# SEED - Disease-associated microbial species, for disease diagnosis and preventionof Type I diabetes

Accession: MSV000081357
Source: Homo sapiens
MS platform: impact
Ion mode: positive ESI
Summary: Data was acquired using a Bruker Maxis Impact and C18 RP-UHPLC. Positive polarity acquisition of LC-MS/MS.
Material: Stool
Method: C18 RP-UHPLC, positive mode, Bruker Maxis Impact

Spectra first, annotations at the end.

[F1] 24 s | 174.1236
strong (>30%): 71.061 [C3H7N2+] 84.045 [C4H6NO+ loss of C3H10N2O] 87.044 [C4H7O2+ loss of C3H9N3] 97.075 [C5H9N2+ loss of C2H7NO2] 125.069 174.123 [C7H16N3O2+ precursor]
medium (5-30%): 69.034 [C4H5O+] 82.063 84.081 [C5H10N+ loss of C2H6N2O2] 86.059 [C4H8NO+ loss of C3H8N2O] 95.047 96.075 98.062 [C5H8NO+ loss of C2H8N2O] 104.050 104.070 [C4H10NO2+ loss of C3H6N2] 106.063 112.076 [C6H10NO+ loss of CH6N2O] 114.035 126.055 130.063 130.124 132.045 133.072 144.102 146.062 154.051
weak (<5%): 81.056 111.050 128.049 128.080 [C5H10N3O+ loss of C2H6O] 134.097 172.136
[F2] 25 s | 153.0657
strong (>30%): 92.049 [C6H6N+ loss of CH3NO2] 108.044 [C6H6NO+ loss of CH3NO] 110.060 [C6H8NO+ loss of HNCO] 126.055 [C6H8NO2+ loss of HCN] 136.039 [C7H6NO2+ loss of NH3] 153.066 [C7H9N2O2+ precursor]
medium (5-30%): 70.066 [C4H8N+ loss of C3HNO2] 78.033 [C5H4N+ loss of C2H5NO2] 80.049 [C5H6N+ loss of C2H3NO2] 82.066 [C5H8N+ loss of C2HNO2] 95.060 [C5H7N2+ loss of C2H2O2] 96.045 [C5H6NO+ loss of C2H3NO] 107.060 [C6H7N2+ loss of CH2O2] 108.068 109.049 109.075 [C6H9N2+ loss of CO2] 110.035 121.074 122.024 [C6H4NO2+ loss of CH5N] 135.058 135.091 136.077 137.071 137.107 151.062 151.094
weak (<5%): 67.042 81.047 [C4H5N2+ loss of C3H4O2] 91.055 103.055 105.045 [C6H5N2+ loss of CH4O2] 106.066 122.084 123.089 124.064 151.123
[F3] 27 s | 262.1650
strong (>30%): 85.028 [C4H5O2+]
medium (5-30%): 99.044 [C5H7O2+] 141.066 144.103 [C7H14NO2+] 145.049 [C6H9O4+] 167.070 [C9H11O3+ loss of C3H13NO2] 260.151 262.165 [C12H24NO5+ precursor]
weak (<5%): 84.079 86.031 86.097 97.065 111.092 114.066 121.028 123.045 129.078 136.076 137.059 144.067 146.093 164.118 177.053 181.096 185.085 200.119 204.121 210.122 218.127 228.133 244.154 [C12H22NO4+ loss of H2O]
[F4] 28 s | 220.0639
strong (>30%): 84.044 [C4H6NO+] 88.039 [C3H6NO2+] 130.049 [C5H8NO3+ loss of C3H6OS]
medium (5-30%): 85.029 [C4H5O2+] 95.060 112.037 114.038 [C5H8NS+] 132.044 [C8H6NO+ loss of H8O3S] 134.063 [C5H12NOS+ loss of C3H2O3] 137.015 144.103 [C7H14NO2+ loss of CO2S] 148.061 [C5H10NO4+ loss of C3H4S] 157.077
weak (<5%): 74.008 84.080 93.071 97.063 [C6H9O+] 107.058 113.062 120.079 121.066 [C8H9O+ loss of H5NO3S] 128.037 131.057 131.071 [C6H11O3+ loss of C2H3NOS] 133.072 145.082 147.091 158.059 158.095 162.059 163.040 178.053 [C6H12NO3S+ loss of C2H2O] 188.083 201.104 202.117 218.116
[F5] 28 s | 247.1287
strong (>30%): 72.081 [C4H10N+] 84.044 [C4H6NO+] 144.066 [C6H10NO3+] 181.097 [C9H13N2O2+ loss of CH6O3] 184.097 [C9H14NO3+ loss of CH5NO2]
medium (5-30%): 84.079 [C5H10N+] 85.045 86.060 [C4H8NO+] 86.098 [C5H12N+] 94.065 [C6H8N+] 96.044 [C5H6NO+] 97.030 [C5H5O2+] 98.059 [C5H8NO+] 102.055 [C4H8NO2+] 118.086 [C5H12NO2+] 125.071 [C6H9N2O+] 126.054 [C6H8NO2+] 130.050 [C5H8NO3+] 132.065 [C5H10NO3+] 138.055 [C7H8NO2+] 138.092 [C8H12NO+] 141.102 [C7H13N2O+] 146.117 [C7H16NO2+] 150.056 [C8H8NO2+ loss of C2H11NO3] 151.077 [C9H11O2+ loss of CH8N2O3] 152.108 [C9H14NO+ loss of CH5NO4] 153.102 [C8H13N2O+ loss of C2H6O4] 156.102 [C8H14NO2+ loss of C2H5NO3] 160.101 174.098 182.099 183.113 [C9H15N2O2+ loss of CH2O2 + H2O] 189.113 [C9H17O4+ loss of CH2N2O] 210.150 230.102 [C10H16NO5+ loss of NH3]
weak (<5%): 82.067 [C5H8N+]
[F6] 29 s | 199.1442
strong (>30%): 109.076 [C6H9N2+ loss of C4H10O2] 110.083 163.123 [C10H15N2+ loss of 2 H2O] 181.133 [C10H17N2O+ loss of H2O]
medium (5-30%): 95.059 [C5H7N2+] 100.076 [C5H10NO+ loss of C5H9NO] 111.090 [C6H11N2+ loss of C4H8O2] 121.076 [C7H9N2+ loss of C3H10O2] 122.085 123.091 [C7H11N2+ loss of C3H8O2] 133.076 [C8H9N2+ loss of C2H10O2] 135.092 [C8H11N2+ loss of C2H8O2] 137.107 [C8H13N2+ loss of C2H6O2] 140.071 [C7H10NO2+ loss of C3H9N] 147.092 [C9H11N2+ loss of CH8O2] 156.065 163.088 199.145 [C10H19N2O2+ precursor]
weak (<5%): 97.071 107.069 108.068 114.065 120.080 125.023 125.070 [C6H9N2O+ loss of C4H10O] 137.071 [C7H9N2O+ loss of C3H10O] 138.078 139.086 148.100 151.086 [C8H11N2O+ loss of C2H8O] 151.124 [C9H15N2+ loss of CH4O2] 153.103 161.107 181.095 182.136 197.130
[F7] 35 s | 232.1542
strong (>30%): 84.081 [C5H10N+] 85.028 [C4H5O2+]
medium (5-30%): 74.061 [C3H8NO+] 86.029 86.097 [C5H12N+] 88.076 [C4H10NO+] 95.050 [C6H7O+] 97.065 [C6H9O+] 99.043 [C5H7O2+] 100.075 [C5H10NO+] 106.073 107.047 109.072 113.059 [C6H9O2+] 117.065 120.082 [C8H10N+] 126.092 [C7H12NO+] 133.103 [C10H13+ loss of CH9NO4] 135.081 [C9H11O+ loss of C2H11NO3] 136.077 [C8H10NO+ loss of C3H12O3] 137.062 137.098 [C9H13O+ loss of C2H9NO3] 139.002 139.078 140.072 144.101 [C7H14NO2+ loss of C4H8O2] 146.094 148.112 [C10H14N+ loss of CH8O4] 151.076 [C9H11O2+ loss of C2H11NO2] 153.052 155.070 [C8H11O3+ loss of C3H11NO] 159.091 172.093 173.083 188.118 189.121
[F8] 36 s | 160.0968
strong (>30%): 100.075 [C5H10NO+ loss of C2H4O2] 113.029
medium (5-30%): 81.069 [C6H9+ loss of CH5NO3] 86.060 [C4H8NO+ loss of C3H6O2] 101.078 112.021 114.031 158.029 160.095
weak (<5%): 70.998 79.055 84.081 85.028 95.050 98.060 105.032 109.074 113.004 115.026 127.075 140.017
[F9] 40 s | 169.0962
strong (>30%): 95.012 [C5H3O2+ loss of C3H10N2] 122.083 137.071 [C7H9N2O+ loss of CH4O] 138.078 151.123
medium (5-30%): 84.961 94.065 [C6H8N+ loss of C2H5NO2] 95.060 [C5H7N2+ loss of C3H6O2] 96.044 [C5H6NO+ loss of C3H7NO] 96.067 107.061 [C6H7N2+ loss of C2H6O2] 108.068 109.075 [C6H9N2+ loss of C2H4O2] 110.082 121.076 [C7H9N2+ loss of CH4O2] 123.090 [C7H11N2+ loss of CH2O2] 135.092 136.099 139.086 [C7H11N2O+ loss of CH2O] 149.106 151.086 [C8H11N2O+ loss of H2O] 169.097 [C8H13N2O2+ precursor]
weak (<5%): 80.048 [C5H6N+ loss of C3H7NO2] 82.065 83.044 94.027 97.028 102.971 104.051 [C7H6N+ loss of CH7NO2] 105.046 110.064 111.088 123.058 124.074 126.083 150.094
[F10] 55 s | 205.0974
strong (>30%): 118.065 [C8H8N+ from *c1c[nH]c2ccccc12] 132.080 [C9H10N+ from *Cc1c[nH]c2ccccc12] 143.073 144.080 [C10H10N+ loss of CH3NO2] 146.060 [C9H8NO+ loss of C2H5NO]
medium (5-30%): 91.054 [C7H7+] 115.054 [C9H7+ loss of C2H6N2O2] 117.061 130.065 [C9H8N+ indolylmethyl (quinolinium)] 132.044 142.065 [C10H8N+ loss of CH5NO2] 145.083 147.064 147.092 155.061 159.091 [C10H11N2+ tryptophan immonium] 160.077 170.060 [C11H8NO+ loss of H2O + NH3] 178.050 188.070 [C11H10NO2+ loss of NH3]
weak (<5%): 97.066 109.065 111.043 116.056 119.068 125.060 129.055 131.066 133.082
[F11] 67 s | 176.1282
strong (>30%): 97.064 [C6H9O+ loss of C2H9NO2]
medium (5-30%): 81.070 [C6H9+ loss of C2H9NO3] 95.085 [C7H11+ loss of CH7NO3] 114.090 123.080 [C8H11O+ loss of 2 H2O + NH3] 141.091 [C8H13O2+ loss of H2O + NH3]
weak (<5%): 67.054 79.055 [C6H7+ loss of C2H11NO3] 93.072 95.050 98.068 159.092
[F12] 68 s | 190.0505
strong (>30%): 162.055 [C9H8NO2+ loss of CO]
medium (5-30%): 89.039 [C7H5+] 109.065 116.049 [C8H6N+ loss of C2H2O3] 137.059 144.045 [C9H6NO+ loss of CH2O2] 163.058
weak (<5%): 81.068 91.054 111.044 127.073 128.107 134.059 [C8H8NO+ loss of C2O2] 155.071 172.112
[F13] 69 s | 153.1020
strong (>30%): 122.084 123.091 [C7H11N2+ loss of CH2O] 135.091 [C8H11N2+ loss of H2O]
medium (5-30%): 79.055 [C6H7+ loss of C2H6N2O] 80.049 [C5H6N+ loss of C3H7NO] 91.052 94.065 [C6H8N+ loss of C2H5NO] 107.061 [C6H7N2+ loss of C2H6O] 108.019 109.075 [C6H9N2+ loss of C2H4O] 121.075 [C7H9N2+ loss of CH4O] 124.099 136.094 151.122 153.102 [C8H13N2O+ precursor]
weak (<5%): 68.050 [C4H6N+ loss of C4H7NO] 82.065 93.057 95.060 96.066 105.045 105.069 108.080 [C7H10N+ loss of CH3NO] 110.058 110.082 111.045 125.072 151.044
[F14] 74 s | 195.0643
strong (>30%): 91.054 [C7H7+] 93.033 [C6H5O+] 110.036 111.043 [C6H7O2+ loss of C4H4O2] 125.060 [C7H9O2+ loss of C3H2O2] 135.044 [C8H7O2+ loss of C2H4O2] 153.055 [C8H9O3+ loss of C2H2O]
medium (5-30%): 65.039 [C5H5+] 94.038 105.045 107.049 [C7H7O+ loss of C3H4O3] 108.079 109.076 117.033 [C8H5O+ loss of C2H6O3] 119.050 [C8H7O+ loss of C2H4O3] 120.081 134.036 136.045 136.076 137.060 [C8H9O2+ loss of C2H2O2] 149.060 [C9H9O2+ loss of CH2O2] 150.068 151.063
weak (<5%): 79.055 89.039 [C7H5+] 95.047 105.069 107.083 122.081 123.094 124.052 135.094 137.106 149.108 150.092 174.986
[F15] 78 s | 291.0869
strong (>30%): 123.044 [C7H7O2+] 139.039 [C7H7O3+]
medium (5-30%): 119.049 [C8H7O+] 120.080 131.051 [C9H7O+] 135.092 140.041 147.044 [C9H7O2+] 161.059 [C10H9O2+] 165.055 [C9H9O3+] 179.069 [C10H11O3+] 189.054 [C11H9O3+] 207.066 [C11H11O4+ loss of C4H4O2]
weak (<5%): 91.055 95.048 99.043 107.085 111.043 [C6H7O2+] 123.083 124.049 127.040 [C6H7O3+] 129.101 130.124 137.025 [C7H5O3+] 143.048 [C10H7O+] 149.060 151.039 [C8H7O3+] 153.056 [C8H9O3+] 167.070 177.055 [C10H9O3+] 195.102 205.087 219.101 273.121 274.005 289.123
[F16] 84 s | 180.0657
strong (>30%): 105.034 [C7H5O+ loss of C2H5NO2]
medium (5-30%): 77.039 [C6H5+] 95.049 [C6H7O+ loss of C3H3NO2]
weak (<5%): 106.038
[F17] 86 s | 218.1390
strong (>30%): 99.044 [C5H7O2+] 183.102 [C10H15O3+ loss of H2O + NH3]
medium (5-30%): 71.050 [C4H7O+] 81.071 [C6H9+] 93.071 [C7H9+] 95.049 [C6H7O+] 95.086 [C7H11+] 97.064 [C6H9O+] 105.034 [C7H5O+] 109.064 [C7H9O+] 109.101 [C8H13+] 119.086 [C9H11+ loss of CH9NO4] 123.080 [C8H11O+ loss of C2H9NO3] 125.060 [C7H9O2+ loss of C3H11NO2] 127.075 [C7H11O2+ loss of C3H9NO2] 137.095 [C9H13O+ loss of CH7NO3] 141.091 [C8H13O2+ loss of C2H7NO2] 147.080 [C10H11O+ loss of H9NO3] 155.107 [C9H15O2+ loss of CH5NO2] 165.091 [C10H13O2+ loss of 2 H2O + NH3] 174.023 192.033 210.044
weak (<5%): 77.039 85.064 100.047 105.069 [C8H9+] 107.085 [C8H11+] 125.099 139.076 [C8H11O2+ loss of C2H9NO2] 156.111 167.106 180.033 184.106 198.045 199.027
[F18] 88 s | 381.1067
strong (>30%): 202.048 [C9H9NNaO3+]
medium (5-30%): 105.033 181.087 [C10H13O3+] 203.050 295.103
weak (<5%): 199.098 210.044 220.059 223.094 228.055 254.034

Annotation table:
F1 (174.1236): Ion C7H16N3O2+, likely [M+H]+ of C7H15N3O2; structure open.
F2 (153.0657): [M+H]+ of C7H8N2O2: N1-Methyl-2-pyridone-5-carboxamide, Cn1cc(C(N)=O)ccc1=O.
Candidates for C7H8N2O2 [M+H]+, with the chance of each: N1-Methyl-2-pyridone-5-carboxamide, Cn1cc(C(N)=O)ccc1=O, p=93% | none of these, p=7%
F3 (262.1650): acylcarnitine; CAR 5:0;O; C12H23NO5; [M+H]+.
F4 (220.0639): Ion C8H14NO4S+, likely [M+H]+ of C8H13NO4S; structure open. Estimated probability 0.95.
F5 (247.1287): Ion C10H19N2O5+, likely [M+H]+ of C10H18N2O5; structure open. Estimated probability 0.93.
Candidates for C10H18N2O5 [M+H]+, with the chance of each: gamma-glutamylvaline, CC(C)C(NC(=O)CCC(N)C(=O)O)C(=O)O, p=23% | 2-amino-5-[[(1S)-1-carboxybutyl]amino]-5-oxopentanoic acid, CCCC(NC(=O)CCC(N)C(=O)O)C(=O)O, p=4% | none of these, p=73%
F6 (199.1442): Composition C10H19N2O2+; not identified further. Likely class: Azoles. Estimated probability 0.98.
F7 (232.1542): [M+H]+ of CAR 4:0, C11H21NO4 (rule-based lipid annotation).
F8 (160.0968): Ion C7H14NO3+, likely [M+H]+ of C7H13NO3; structure open.
Candidates for C7H13NO3 [M+H]+, with the chance of each: C2:0 N-Acyl 5-aminovaleric acid, CC(=O)NCCCCC(=O)O, p=37% | 3-morpholin-4-ylpropanoic acid, O=C(O)CCN1CCOCC1, p=4% | none of these, p=59%
F9 (169.0962): Ion C8H13N2O2+, likely [M+H]+ of C8H12N2O2; structure open. Estimated probability 0.95.
Candidates for C8H12N2O2 [M+H]+, with the chance of each: Cc1ncc(C(O)CO)c(C)n1 (in silico), p=14% | Cc1cnc(C(O)CO)c(C)n1 (in silico), p=7% | 2-[5-(2-hydroxyethyl)pyrazin-2-yl]ethanol, OCCc1cnc(CCO)cn1, p=3% | none of these, p=76%
F10 (205.0974): Tryptophan, C11H12N2O2, [M+H]+, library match (level 2). SMILES NC(Cc1c[nH]c2ccccc12)C(=O)O
F11 (176.1282): Ion C8H18NO3+, likely [M+NH4]+ of C8H14O3; structure open. Estimated probability 0.95.
F12 (190.0505): [M+H]+ of C10H7NO3. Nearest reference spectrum Kynurenic acid, c12ccccc1[nH]c(C(=O)O)cc2=O; the fit is partial, so an isomer is as likely.
F13 (153.1020): Ion C8H13N2O+, likely [M+H]+ of C8H12N2O; structure open.
Candidates for C8H12N2O [M+H]+, with the chance of each: 2-(3,6-dimethylpyrazin-2-yl)ethanol, Cc1cnc(C)c(CCO)n1, p=30% | 2-(5,6-dimethylpyrazin-2-yl)ethanol, Cc1ncc(CCO)nc1C, p=7% | Cc1cnc(CCO)c(C)n1 (in silico), p=6% | none of these, p=57%
F14 (195.0643): Ion C10H11O4+, likely [M+H]+ of C10H10O4; structure open. Estimated probability 0.90.
Candidates for C10H10O4 [M+H]+, with the chance of each: Vanillin acetate, COc1cc(C=O)ccc1OC(C)=O, p=43% | 3-acetyl-4-hydroxy-5-methoxybenzaldehyde, COc1cc(C=O)cc(C(C)=O)c1O, p=5% | COc1cc(C(C)=O)ccc1OC=O (in silico), p=4% | 4-(1,3-dioxol-2-yl)-2-methoxyphenol, COc1cc(C2OC=CO2)ccc1O, p=3% | none of these, p=45%
F15 (291.0869): C15H14O6, [M+H]+: epicatechin or an isomer (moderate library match). Oc1cc(O)c2c(c1)OC(c1ccc(O)c(O)c1)C(O)C2 Could also be 3`,4,4`,5,7-Pentahydroxyflavan (Oc1cc(O)c2c(c1)OC(c1ccc(O)c(O)c1)CC2O).
F16 (180.0657): Composition C9H10NO3+; not identified further.
F17 (218.1390): Ion C10H20NO4+, likely [M+NH4]+ of C10H16O4; structure open. Estimated probability 0.94.
Candidates for C10H16O4 [M+NH4]+, with the chance of each: 6,9-dioxo-decanoic acid, CC(=O)CCC(=O)CCCCC(=O)O, p=32% | 4-acetyl-4-hydroxyoctane-2,7-dione, CC(=O)CCC(O)(CC(C)=O)C(C)=O, p=3% | none of these, p=65%
F18 (381.1067): Composition C18H18N2NaO6+; not identified further.
